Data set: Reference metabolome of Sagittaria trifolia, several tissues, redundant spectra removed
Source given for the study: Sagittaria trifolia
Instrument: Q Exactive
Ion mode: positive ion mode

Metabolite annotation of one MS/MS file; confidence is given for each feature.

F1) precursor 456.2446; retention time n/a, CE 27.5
	57.071/14 = C4H9+
	59.050/100 = C3H7O+
	69.034/7 = C4H5O+
	85.029/19 = C4H5O2+
	87.008/7 = C3H3O3+
	97.029/7 = C5H5O2+
	105.019/7 = C3H5O4+
	115.112/29 = C7H15O+
	117.034/12 = C8H5O+
	118.037/6
	127.039/10 = C6H7O3+
	145.029/29 = C9H5O2+
	146.032/17
	177.055/53 = C10H9O3+
	178.058/32
	191.164/67 = C10H23O3+
	279.170/13
	280.174/20
C19H38NO11+; most likely C19H34O11 as [M+NH4]+. No structure assigned. Likely class: Fatty Acyls.

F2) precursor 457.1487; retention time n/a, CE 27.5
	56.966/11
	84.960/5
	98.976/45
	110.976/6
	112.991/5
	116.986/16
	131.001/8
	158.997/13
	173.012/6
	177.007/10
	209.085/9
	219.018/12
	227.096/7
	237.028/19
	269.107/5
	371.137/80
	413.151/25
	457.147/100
No confident match or formula.

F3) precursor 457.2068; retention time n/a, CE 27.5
	69.034/8 = C4H5O+
	85.029/17 = C4H5O2+
	87.008/8 = C3H3O3+
	91.055/8 = C7H7+
	97.029/7 = C5H5O2+
	105.070/12 = C8H9+
	107.086/12 = C8H11+
	109.065/100 = C7H9O+
	109.102/23 = C8H13+
	121.102/8 = C9H13+
	123.081/13 = C8H11O+
	127.039/8 = C6H7O3+
	131.086/21 = C10H11+
	133.101/49 = C10H13+
	135.081/42 = C9H11O+
	173.133/31 = C13H17+
	191.143/90 = C13H19O+
	209.154/45 = C13H21O2+
Ion formula C22H33O10+; adduct and structure open.

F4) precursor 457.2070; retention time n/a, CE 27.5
	67.055/8 = C5H7+
	69.034/9 = C4H5O+
	85.029/17 = C4H5O2+
	87.008/10 = C3H3O3+
	91.055/9 = C7H7+
	105.070/16 = C8H9+
	107.086/12 = C8H11+
	109.065/81 = C7H9O+
	109.102/20 = C8H13+
	121.101/8 = C9H13+
	123.081/12 = C8H11O+
	127.039/11 = C6H7O3+
	131.086/23 = C10H11+
	133.101/76 = C10H13+
	135.081/33 = C9H11O+
	173.133/47 = C13H17+
	191.143/100 = C13H19O+
	209.154/40 = C13H21O2+
Ion formula C22H33O10+; adduct and structure open.

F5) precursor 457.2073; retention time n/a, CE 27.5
	69.034/9 = C4H5O+
	79.055/21 = C6H7+
	81.034/9 = C5H5O+
	81.071/55 = C6H9+
	83.050/6 = C5H7O+
	85.029/13 = C4H5O2+
	87.008/6 = C3H3O3+
	93.070/9 = C7H9+
	97.029/6 = C5H5O2+
	107.086/7 = C8H11+
	109.029/7 = C6H5O2+
	109.065/100 = C7H9O+
	127.039/12 = C6H7O3+
	133.101/11 = C10H13+
	135.080/7 = C9H11O+
	173.133/8 = C13H17+
	191.143/24 = C13H19O+
	209.154/19 = C13H21O2+
Ion formula C22H33O10+; adduct and structure open.
